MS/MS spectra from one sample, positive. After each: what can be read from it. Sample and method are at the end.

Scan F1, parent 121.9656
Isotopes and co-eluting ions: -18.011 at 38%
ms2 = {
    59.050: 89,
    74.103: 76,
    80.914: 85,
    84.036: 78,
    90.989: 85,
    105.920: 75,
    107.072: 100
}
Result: Unassigned. Elutes at 59 s. CE 35.

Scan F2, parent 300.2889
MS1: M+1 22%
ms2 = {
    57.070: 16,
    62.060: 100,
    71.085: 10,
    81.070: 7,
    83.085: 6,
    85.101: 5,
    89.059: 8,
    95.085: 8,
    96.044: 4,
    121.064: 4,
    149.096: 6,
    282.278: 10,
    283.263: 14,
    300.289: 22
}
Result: Peaks explained: 283.263 C18H35O2+, 282.278 C18H36NO+, 95.085 C7H11+, 71.085 C5H11+, 62.060 C2H8NO+, 57.070 C4H9+. [M+H]+ of Palmitoylethanolamide (C18H37NO2); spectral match. CCCCCCCCCCCCCCCC(=O)NCCO Lipid shorthand: NAE 16:0. Chain, branch and double-bond positions are not determined. Class: Carboximidic acids and derivatives. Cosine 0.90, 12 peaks. Elutes at 109 s. CE 35.

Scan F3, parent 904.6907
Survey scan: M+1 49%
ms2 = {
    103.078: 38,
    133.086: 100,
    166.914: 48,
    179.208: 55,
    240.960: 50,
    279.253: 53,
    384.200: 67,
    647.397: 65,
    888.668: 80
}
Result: Unassigned. Elutes at 21 s. CE 35.

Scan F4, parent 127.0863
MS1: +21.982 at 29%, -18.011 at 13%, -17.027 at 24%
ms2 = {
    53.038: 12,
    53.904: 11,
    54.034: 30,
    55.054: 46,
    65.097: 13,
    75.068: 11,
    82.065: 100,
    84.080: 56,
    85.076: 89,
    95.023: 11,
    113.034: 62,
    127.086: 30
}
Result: Fragment formulas: 85.076 C4H9N2+, 82.065 C5H8N+. Ion formula C6H11N2O+; adduct and structure open. Possibly formed in the source. Confidence 0.98. Elutes at 151 s. CE 35.

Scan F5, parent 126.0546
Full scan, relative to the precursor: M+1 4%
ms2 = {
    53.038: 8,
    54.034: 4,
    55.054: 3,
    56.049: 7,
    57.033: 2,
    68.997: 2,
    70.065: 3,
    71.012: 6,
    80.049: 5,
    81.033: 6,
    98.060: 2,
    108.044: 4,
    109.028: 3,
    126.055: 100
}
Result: Main product ions: 56.049 C3H6N+, 53.038 C4H5+. Ion formula C6H8NO2+; adduct and structure open. Confidence 1.00. Elutes at 33 s. CE 35.

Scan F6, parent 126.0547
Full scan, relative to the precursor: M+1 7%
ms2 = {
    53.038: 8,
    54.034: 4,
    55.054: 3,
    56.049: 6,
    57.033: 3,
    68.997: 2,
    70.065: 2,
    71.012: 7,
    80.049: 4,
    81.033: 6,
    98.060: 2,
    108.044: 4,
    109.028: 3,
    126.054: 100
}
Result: Assigned ions: 81.033 C5H5O+, 71.012 C3H3O2+, 56.049 C3H6N+, 53.038 C4H5+. Ion formula C6H8NO2+; adduct and structure open. Confidence 1.00. Elutes at 9 s. CE 35.

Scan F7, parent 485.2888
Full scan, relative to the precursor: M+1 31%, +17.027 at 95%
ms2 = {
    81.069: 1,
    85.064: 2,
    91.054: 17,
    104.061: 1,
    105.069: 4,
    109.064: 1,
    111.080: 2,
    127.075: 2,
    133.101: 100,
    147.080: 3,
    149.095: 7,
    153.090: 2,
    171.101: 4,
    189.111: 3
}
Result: Diagnostic: 91.054 benzyl/tropylium. C29H40O6, [M+H]+: CCCc1ccc(C2OC(C(O)CO)C3OC(c4ccc(CCC)cc4)OC(CCC)C3O2)cc1 or an isomer (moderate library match). Belongs to Benzene and substituted derivatives. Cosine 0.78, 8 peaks. Elutes at 102 s. CE 35.

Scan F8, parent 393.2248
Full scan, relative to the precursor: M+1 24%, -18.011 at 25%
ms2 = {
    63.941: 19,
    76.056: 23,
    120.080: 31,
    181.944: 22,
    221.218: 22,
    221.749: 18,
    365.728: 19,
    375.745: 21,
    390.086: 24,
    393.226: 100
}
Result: No annotation. Elutes at 154 s. CE 35.

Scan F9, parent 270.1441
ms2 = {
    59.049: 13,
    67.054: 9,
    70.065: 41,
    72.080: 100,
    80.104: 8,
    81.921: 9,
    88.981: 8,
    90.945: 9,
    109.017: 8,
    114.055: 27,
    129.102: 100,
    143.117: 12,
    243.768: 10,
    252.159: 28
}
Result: Assigned ions: 129.102 C6H13N2O+, 114.055 C5H8NO2+, 72.080 C4H10N+, 70.065 C4H8N+. Likely formula C12H19N3O4 ([M+H]+, ion C12H20N3O4+). Confidence 0.90. Elutes at 136 s. CE 35.

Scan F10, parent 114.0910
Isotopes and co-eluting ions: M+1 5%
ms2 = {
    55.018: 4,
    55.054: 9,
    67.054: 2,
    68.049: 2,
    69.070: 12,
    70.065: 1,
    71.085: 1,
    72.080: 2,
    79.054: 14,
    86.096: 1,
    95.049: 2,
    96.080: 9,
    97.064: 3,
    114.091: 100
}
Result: Assigned ions: 96.080 C6H10N+, 79.054 C6H7+, 69.070 C5H9+, 55.054 C4H7+. Ion formula C6H12NO+; adduct and structure open. Confidence 1.00. Elutes at 139 s. CE 35.

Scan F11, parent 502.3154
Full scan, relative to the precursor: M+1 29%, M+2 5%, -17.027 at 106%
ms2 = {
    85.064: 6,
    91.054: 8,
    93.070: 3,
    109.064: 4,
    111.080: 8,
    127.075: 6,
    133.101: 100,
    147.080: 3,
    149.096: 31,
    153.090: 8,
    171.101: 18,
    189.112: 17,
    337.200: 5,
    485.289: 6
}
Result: Fragment formulas: 149.096 C10H13O+, 133.101 C10H13+. C29H40O6, [M+NH4]+: CCCc1ccc(C2OC(C(O)CO)C3OC(c4ccc(CCC)cc4)OC(CCC)C3O2)cc1 or an isomer (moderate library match). Compound class: Benzenoids > Benzene and substituted derivatives. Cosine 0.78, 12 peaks. Elutes at 103 s. CE 35.

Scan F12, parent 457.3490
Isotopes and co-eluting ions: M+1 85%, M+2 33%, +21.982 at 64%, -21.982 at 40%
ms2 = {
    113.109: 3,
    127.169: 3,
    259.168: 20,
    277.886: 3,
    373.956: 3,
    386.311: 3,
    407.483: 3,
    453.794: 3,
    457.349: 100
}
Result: No confident match or formula. Elutes at 106 s. CE 35.

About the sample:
Source: Homo sapiens
MS platform: Obitrap ID-X Tribrid
Sample metadata: method: HILIC, positive ESI, metabolomics; decomposition stage: Fresh; material: tibial bone; clinical group: deceased body donor; time: 2-10 days (fresh, pre-placement)
Data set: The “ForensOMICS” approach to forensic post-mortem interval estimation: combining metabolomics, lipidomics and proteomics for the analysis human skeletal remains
